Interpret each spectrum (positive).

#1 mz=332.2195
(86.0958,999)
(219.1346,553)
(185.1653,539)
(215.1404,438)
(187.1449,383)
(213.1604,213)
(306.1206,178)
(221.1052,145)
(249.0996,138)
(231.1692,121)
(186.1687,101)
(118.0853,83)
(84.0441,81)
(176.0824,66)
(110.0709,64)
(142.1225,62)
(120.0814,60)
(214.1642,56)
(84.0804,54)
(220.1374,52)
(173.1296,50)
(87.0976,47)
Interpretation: Likely formula C15H29N3O5 ([M+H]+, ion C15H30N3O5+). Confidence 0.99. Retention 2.2 min.
Fragment ions: 84.0441 C4H6NO+; 84.0804 C5H10N+; 86.0958 C5H12N+; 110.0709 C5H8N3+; 118.0853 C5H12NO2+; 120.0814 C8H10N+; 142.1225 C8H16NO+; 185.1653 C10H21N2O+; 187.1449 C9H19N2O2+; 213.1604 C11H21N2O2+; 231.1692 C11H23N2O3+

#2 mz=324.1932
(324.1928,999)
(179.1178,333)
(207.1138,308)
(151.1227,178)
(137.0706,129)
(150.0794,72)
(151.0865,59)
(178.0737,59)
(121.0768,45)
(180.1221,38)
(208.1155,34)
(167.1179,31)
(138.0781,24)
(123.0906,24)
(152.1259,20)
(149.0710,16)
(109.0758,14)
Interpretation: Likely formula C16H25N3O4 ([M+H]+, ion C16H26N3O4+). Confidence 0.99. Retention 3.0 min.
Fragment ions: 109.0758 C6H9N2+; 121.0768 C7H9N2+; 123.0906 C7H11N2+; 137.0706 C7H9N2O+; 149.0710 C8H9N2O+; 151.0865 C8H11N2O+; 151.1227 C9H15N2+; 167.1179 C9H15N2O+; 179.1178 C10H15N2O+; 207.1138 C11H15N2O2+; 324.1928 C16H26N3O4+ (precursor)

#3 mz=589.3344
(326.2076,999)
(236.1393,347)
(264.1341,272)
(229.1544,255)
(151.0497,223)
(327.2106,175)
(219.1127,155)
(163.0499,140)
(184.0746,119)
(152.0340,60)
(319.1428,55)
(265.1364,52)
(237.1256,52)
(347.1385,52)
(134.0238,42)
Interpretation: Likely formula C29H44N6O7 ([M+H]+, ion C29H45N6O7+). Confidence 0.94. Retention 3.0 min.
Fragment ions: 134.0238 C7H4NO2+; 151.0497 C7H7N2O2+; 152.0340 C7H6NO3+; 163.0499 C8H7N2O2+; 184.0746 C12H10NO+; 219.1127 C12H15N2O2+; 229.1544 C11H21N2O3+; 236.1393 C12H18N3O2+; 237.1256 C17H17O+; 264.1341 C13H18N3O3+; 319.1428 C20H19N2O2+

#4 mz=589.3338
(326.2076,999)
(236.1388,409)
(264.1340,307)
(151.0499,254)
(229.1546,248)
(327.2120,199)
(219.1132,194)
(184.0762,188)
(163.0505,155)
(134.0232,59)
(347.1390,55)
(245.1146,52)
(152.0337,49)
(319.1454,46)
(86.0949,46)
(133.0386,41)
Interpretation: Likely formula C29H44N6O7 ([M+H]+, ion C29H45N6O7+). Confidence 0.94. Retention 3.0 min.
Fragment ions: 86.0949 C5H12N+; 133.0386 C7H5N2O+; 134.0232 C7H4NO2+; 151.0499 C7H7N2O2+; 152.0337 C7H6NO3+; 163.0505 C8H7N2O2+; 184.0762 C12H10NO+; 219.1132 C12H15N2O2+; 229.1546 C11H21N2O3+; 236.1388 C12H18N3O2+; 264.1340 C13H18N3O3+

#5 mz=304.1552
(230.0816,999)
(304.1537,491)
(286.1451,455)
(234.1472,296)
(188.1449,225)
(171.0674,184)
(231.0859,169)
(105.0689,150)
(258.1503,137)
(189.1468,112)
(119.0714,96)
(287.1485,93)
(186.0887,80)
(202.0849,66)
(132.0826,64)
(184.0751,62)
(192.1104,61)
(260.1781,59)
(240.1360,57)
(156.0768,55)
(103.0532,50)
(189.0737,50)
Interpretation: Likely formula C17H21NO4 ([M+H]+, ion C17H22NO4+). Confidence 0.84. Retention 3.1 min.
Fragment ions: 103.0532 C8H7+; 105.0689 C8H9+; 184.0751 C12H10NO+; 186.0887 C12H12NO+; 202.0849 C12H12NO2+; 230.0816 C13H12NO3+; 234.1472 C14H20NO2+; 240.1360 C16H18NO+; 286.1451 C17H20NO3+; 304.1537 C17H22NO4+ (precursor)

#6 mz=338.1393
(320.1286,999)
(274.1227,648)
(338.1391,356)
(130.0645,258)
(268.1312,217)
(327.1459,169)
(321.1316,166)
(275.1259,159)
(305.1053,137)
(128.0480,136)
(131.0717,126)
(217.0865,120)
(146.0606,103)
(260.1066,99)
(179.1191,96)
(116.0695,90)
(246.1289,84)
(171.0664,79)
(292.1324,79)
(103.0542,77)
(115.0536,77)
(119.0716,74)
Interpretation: Composition C20H20NO4+; not identified further. Confidence 0.98. Retention 3.1 min.
Fragment ions: 103.0542 C8H7+; 115.0536 C9H7+; 116.0695 C5H10NO2+; 128.0480 C9H6N+; 130.0645 C9H8N+; 146.0606 C9H8NO+; 217.0865 C13H13O3+; 246.1289 C18H16N+; 260.1066 C18H14NO+; 268.1312 C17H18NO2+; 274.1227 C19H16NO+; 292.1324 C19H18NO2+; 320.1286 C20H18NO3+; 338.1391 C20H20NO4+ (precursor)

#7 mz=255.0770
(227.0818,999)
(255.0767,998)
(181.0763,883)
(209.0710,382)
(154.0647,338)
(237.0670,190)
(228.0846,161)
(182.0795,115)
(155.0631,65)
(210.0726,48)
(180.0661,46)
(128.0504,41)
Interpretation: Level 3: related to the [M+H]+ ion of 11-Hydroxycanthin-6-one, O=c1cccc2c1c1cc[nH]c3ccc(=O)n2c31, with +H2O (+18.0106 Da). That gives C14H11N2O3+. The formula is firmer than the structure. Retention 3.1 min.
Fragment ions: 128.0504 C9H6N+; 154.0647 C11H8N+; 181.0763 C12H9N2+; 209.0710 C13H9N2O+; 227.0818 C13H11N2O2+; 237.0670 C14H9N2O2+; 255.0767 C14H11N2O3+ (precursor)

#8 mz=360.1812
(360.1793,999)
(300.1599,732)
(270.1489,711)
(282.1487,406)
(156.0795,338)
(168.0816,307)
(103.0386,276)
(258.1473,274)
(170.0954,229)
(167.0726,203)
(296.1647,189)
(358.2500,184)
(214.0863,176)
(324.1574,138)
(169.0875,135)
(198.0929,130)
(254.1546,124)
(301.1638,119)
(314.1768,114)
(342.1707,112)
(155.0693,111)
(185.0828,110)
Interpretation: Likely formula C20H25NO5 ([M+H]+, ion C20H26NO5+). Confidence 0.95. Retention 3.2 min.
Fragment ions: 103.0386 C4H7O3+; 155.0693 C8H11O3+; 156.0795 C11H10N+; 168.0816 C12H10N+; 170.0954 C12H12N+; 214.0863 C13H12NO2+; 254.1546 C17H20NO+; 258.1473 C16H20NO2+; 270.1489 C17H20NO2+; 282.1487 C18H20NO2+; 296.1647 C19H22NO2+; 300.1599 C18H22NO3+; 324.1574 C20H22NO3+; 342.1707 C20H24NO4+; 360.1793 C20H26NO5+ (precursor)

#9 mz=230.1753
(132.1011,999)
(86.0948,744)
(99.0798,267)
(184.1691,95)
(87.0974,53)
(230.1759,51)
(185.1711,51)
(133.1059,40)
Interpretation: Likely formula C12H23NO3 ([M+H]+, ion C12H24NO3+). Class: Carboxylic acids and derivatives. Confidence 0.99. Retention 3.2 min.
Fragment ions: 86.0948 C5H12N+; 99.0798 C6H11O+; 132.1011 C6H14NO2+; 184.1691 C11H22NO+; 230.1759 C12H24NO3+ (precursor)

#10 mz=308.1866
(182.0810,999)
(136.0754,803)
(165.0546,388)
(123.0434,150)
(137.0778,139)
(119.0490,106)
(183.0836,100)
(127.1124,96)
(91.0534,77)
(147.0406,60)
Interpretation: Neutral formula C17H25NO4 ([M+H]+); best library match Tyr-C8:0, SMILES OC(=O)C(Cc1ccc(O)cc1)NC(=O)CCCCCCC. Regioisomers cannot be ruled out by MS2. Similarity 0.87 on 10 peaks. Retention 3.2 min.
Fragment ions: 91.0534 C7H7+ benzyl/tropylium; 119.0490 C8H7O+; 123.0434 C7H7O2+; 127.1124 C8H15O+ (*C(=O)CCCCCCC); 136.0754 C8H10NO+ tyrosine immonium; 165.0546 C9H9O3+ (*C(Cc1ccc(O)cc1)C(=O)O); 182.0810 C9H12NO3+ (*NC(Cc1ccc(O)cc1)C(=O)O)

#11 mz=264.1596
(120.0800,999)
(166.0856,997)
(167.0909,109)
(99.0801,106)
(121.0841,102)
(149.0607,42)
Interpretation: Phe-C6:0, C15H21NO3, [M+H]+, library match (level 2). SMILES CCCCCC(=O)NC(Cc1ccccc1)C(=O)O A positional isomer or stereoisomer could give the same spectrum. Retention 3.2 min.
Fragment ions: 99.0801 C6H11O+ (*C(=O)CCCCC); 120.0800 C8H10N+ phenylalanine immonium; 166.0856 C9H12NO2+ (*NC(Cc1ccccc1)C(=O)O)

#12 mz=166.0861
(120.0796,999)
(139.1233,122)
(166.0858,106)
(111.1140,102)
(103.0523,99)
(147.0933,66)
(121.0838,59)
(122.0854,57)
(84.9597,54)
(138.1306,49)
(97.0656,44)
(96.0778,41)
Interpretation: Composition C9H12NO2+; not identified further. Confidence 1.00. Retention 3.2 min.
Fragment ions: 97.0656 C6H9O+; 103.0523 C8H7+; 120.0796 C8H10N+; 166.0858 C9H12NO2+ (precursor)
Chance of each structure: Cinnamic acid, O=C(O)C=Cc1ccccc1 as [M+NH4]+, p=0.22; Phenylalanine, NC(Cc1ccccc1)C(=O)O as [M+H]+, p=0.10; not listed, p=0.68

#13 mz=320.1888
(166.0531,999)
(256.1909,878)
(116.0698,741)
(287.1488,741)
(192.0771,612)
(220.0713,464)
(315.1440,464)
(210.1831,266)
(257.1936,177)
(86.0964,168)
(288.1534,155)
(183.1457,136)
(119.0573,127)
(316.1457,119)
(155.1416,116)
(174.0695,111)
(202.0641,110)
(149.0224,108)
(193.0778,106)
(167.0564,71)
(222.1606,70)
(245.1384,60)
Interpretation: Likely formula C15H29NO4S ([M+H]+, ion C15H30NO4S+). Class: Carboxylic acids and derivatives. Confidence 0.96. Retention 3.3 min.
Fragment ions: 86.0964 C5H12N+; 116.0698 C5H10NO2+; 155.1416 C10H19O+; 166.0531 C5H12NO3S+; 210.1831 C13H24NO+; 256.1909 C14H26NO3+
Chance of each structure for C15H29NO4S [M+H]+: 2-(decanoylamino)-4-methylsulfinylbutanoic acid, CCCCCCCCCC(=O)NC(CCS(C)=O)C(=O)O (in silico), p=0.16; not listed, p=0.84

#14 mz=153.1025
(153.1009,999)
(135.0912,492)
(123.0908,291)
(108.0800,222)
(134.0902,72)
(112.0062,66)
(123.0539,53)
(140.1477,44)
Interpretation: Likely formula C8H12N2O ([M+H]+, ion C8H13N2O+). Confidence 0.93. Retention 3.3 min.
Fragment ions: 108.0800 C7H10N+; 123.0539 C6H7N2O+; 123.0908 C7H11N2+; 135.0912 C8H11N2+; 153.1009 C8H13N2O+ (precursor)
Chance of each structure for C8H12N2O [M+H]+: [1-(5-methyl-1H-imidazol-2-yl)cyclopropyl]methanol, Cc1cnc(C2(CO)CC2)[nH]1, p=0.12; CCc1cncc(CCO)n1 (in silico), p=0.05; CCc1cnc(CCO)cn1 (in silico), p=0.03; Cc1cnc(CCO)c(C)n1 (in silico), p=0.03; not listed, p=0.77

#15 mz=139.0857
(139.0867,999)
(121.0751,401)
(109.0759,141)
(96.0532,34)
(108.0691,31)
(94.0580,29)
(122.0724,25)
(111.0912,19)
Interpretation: Likely formula C7H10N2O ([M+H]+, ion C7H11N2O+). Confidence 0.91. Retention 3.4 min.
Fragment ions: 109.0759 C6H9N2+; 111.0912 C6H11N2+; 121.0751 C7H9N2+; 139.0867 C7H11N2O+ (precursor)
Chance of each structure for C7H10N2O [M+H]+: 2-(3-methylpyrazin-2-yl)ethanol, Cc1nccnc1CCO, p=0.23; 2-(6-methylpyrazin-2-yl)ethanol, Cc1cncc(CCO)n1, p=0.21; 2-(5-methylpyrazin-2-yl)ethanol, Cc1cnc(CCO)cn1, p=0.05; 3-(2-methyl-1H-imidazol-5-yl)prop-2-en-1-ol, Cc1ncc(C=CCO)[nH]1, p=0.03; not listed, p=0.48

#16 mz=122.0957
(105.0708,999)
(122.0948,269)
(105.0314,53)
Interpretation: Composition C8H12N+; not identified further. Confidence 0.91. Retention 3.5 min.
Fragment ions: 105.0708 C8H9+; 122.0948 C8H12N+ (precursor)

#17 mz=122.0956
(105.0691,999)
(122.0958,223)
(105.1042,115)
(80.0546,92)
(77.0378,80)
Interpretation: Composition C8H12N+; not identified further. Confidence 1.00. Retention 3.6 min.
Fragment ions: 77.0378 C6H5+; 105.0691 C8H9+; 122.0958 C8H12N+ (precursor)

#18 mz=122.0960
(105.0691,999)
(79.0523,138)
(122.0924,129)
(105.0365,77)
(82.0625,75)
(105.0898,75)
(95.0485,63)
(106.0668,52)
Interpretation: Composition C8H12N+; not identified further. Confidence 1.00. Retention 3.6 min.
Fragment ions: 79.0523 C6H7+; 105.0691 C8H9+

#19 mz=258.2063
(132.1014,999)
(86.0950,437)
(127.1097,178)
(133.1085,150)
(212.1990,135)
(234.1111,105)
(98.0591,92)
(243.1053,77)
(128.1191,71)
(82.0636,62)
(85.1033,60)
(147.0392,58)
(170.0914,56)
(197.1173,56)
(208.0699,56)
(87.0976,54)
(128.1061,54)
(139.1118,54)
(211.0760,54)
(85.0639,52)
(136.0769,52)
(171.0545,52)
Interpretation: Likely formula C14H27NO3 ([M+H]+, ion C14H28NO3+). Confidence 0.91. Retention 3.7 min.
Fragment ions: 82.0636 C5H8N+; 85.0639 C5H9O+; 86.0950 C5H12N+; 98.0591 C5H8NO+; 127.1097 C8H15O+; 128.1061 C7H14NO+; 132.1014 C6H14NO2+; 139.1118 C9H15O+; 212.1990 C13H26NO+
Chance of each structure for C14H27NO3 [M+H]+: Leu-C8:0, CCCCCCCC(=O)NC(CC(C)C)C(=O)O, p=0.14; 3-methyl-2-(octanoylamino)pentanoic acid, CCCCCCCC(=O)NC(C(=O)O)C(C)CC (in silico), p=0.06; not listed, p=0.80

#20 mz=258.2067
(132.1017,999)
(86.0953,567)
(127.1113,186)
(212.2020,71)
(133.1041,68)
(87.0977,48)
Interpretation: Likely formula C14H27NO3 ([M+H]+, ion C14H28NO3+). Confidence 1.00. Retention 3.7 min.
Fragment ions: 86.0953 C5H12N+; 127.1113 C8H15O+; 132.1017 C6H14NO2+; 212.2020 C13H26NO+
Chance of each structure for C14H27NO3 [M+H]+: Leu-C8:0, CCCCCCCC(=O)NC(CC(C)C)C(=O)O, p=0.14; 3-methyl-2-(octanoylamino)pentanoic acid, CCCCCCCC(=O)NC(C(=O)O)C(C)CC (in silico), p=0.06; not listed, p=0.80

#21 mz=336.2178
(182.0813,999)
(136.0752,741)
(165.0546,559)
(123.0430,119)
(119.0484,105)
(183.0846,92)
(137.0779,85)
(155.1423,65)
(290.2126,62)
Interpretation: Neutral formula C19H29NO4 ([M+H]+); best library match C10:0 N-Acyl Tyrosine, SMILES CCCCCCCCCC(=O)NC(Cc1ccc(O)cc1)C(=O)O. Retention 3.8 min.
Fragment ions: 119.0484 C8H7O+; 123.0430 C7H7O2+; 136.0752 C8H10NO+ tyrosine immonium; 155.1423 C10H19O+ (*C(=O)CCCCCCCCC); 165.0546 C9H9O3+ (*C(Cc1ccc(O)cc1)C(=O)O); 182.0813 C9H12NO3+ (*NC(Cc1ccc(O)cc1)C(=O)O); 290.2126 C18H28NO2+

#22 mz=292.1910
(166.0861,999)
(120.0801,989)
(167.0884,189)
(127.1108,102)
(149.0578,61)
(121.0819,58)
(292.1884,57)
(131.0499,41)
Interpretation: [M+H]+, C17H25NO3, CCCCCCCC(=O)NC(Cc1ccccc1)C(=O)O, Phe-C8:0 [level 2]. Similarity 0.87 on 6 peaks. Retention 3.8 min.
Fragment ions: 120.0801 C8H10N+ phenylalanine immonium; 127.1108 C8H15O+ (*C(=O)CCCCCCC); 131.0499 C9H7O+; 149.0578 C9H9O2+ (*C(Cc1ccccc1)C(=O)O); 166.0861 C9H12NO2+ (*NC(Cc1ccccc1)C(=O)O); 292.1884 C17H26NO3+ (precursor)

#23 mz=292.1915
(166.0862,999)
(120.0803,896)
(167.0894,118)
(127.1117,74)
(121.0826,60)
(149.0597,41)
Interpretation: Phe-C8:0, C17H25NO3, [M+H]+, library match (level 2). SMILES CCCCCCCC(=O)NC(Cc1ccccc1)C(=O)O. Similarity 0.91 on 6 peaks. Retention 3.8 min.
Fragment ions: 120.0803 C8H10N+ phenylalanine immonium; 127.1117 C8H15O+ (*C(=O)CCCCCCC); 149.0597 C9H9O2+ (*C(Cc1ccccc1)C(=O)O); 166.0862 C9H12NO2+ (*NC(Cc1ccccc1)C(=O)O)

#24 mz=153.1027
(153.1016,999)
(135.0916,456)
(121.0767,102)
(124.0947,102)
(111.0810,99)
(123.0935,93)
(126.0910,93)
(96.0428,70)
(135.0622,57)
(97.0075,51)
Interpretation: Ion formula probably C8H13N2O+. Confidence 0.87. Retention 3.9 min.
Fragment ions: 96.0428 C5H6NO+; 111.0810 C7H11O+; 121.0767 C7H9N2+; 126.0910 C7H12NO+; 135.0916 C8H11N2+; 153.1016 C8H13N2O+ (precursor)

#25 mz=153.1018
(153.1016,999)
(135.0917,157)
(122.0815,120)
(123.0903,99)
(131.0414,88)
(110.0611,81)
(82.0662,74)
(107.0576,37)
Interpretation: Composition C8H13N2O+; not identified further. Confidence 0.94. Retention 3.9 min.
Fragment ions: 82.0662 C5H8N+; 110.0611 C6H8NO+; 123.0903 C7H11N2+; 135.0917 C8H11N2+; 153.1016 C8H13N2O+ (precursor)

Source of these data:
Organism or sample type: Escherichia coli
Acquired on: maXis 4G
Preparation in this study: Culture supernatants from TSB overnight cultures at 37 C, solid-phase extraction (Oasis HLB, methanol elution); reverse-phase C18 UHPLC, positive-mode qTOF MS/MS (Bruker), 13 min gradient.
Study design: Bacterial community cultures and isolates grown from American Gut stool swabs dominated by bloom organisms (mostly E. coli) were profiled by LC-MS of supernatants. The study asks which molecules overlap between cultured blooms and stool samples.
Material: culture supernatant
Medium: tryptic soy broth
Extract: solid-phase extraction, methanol eluate
Study: AMG Bloom Attack
Keywords: bacteria, cultures, bloom
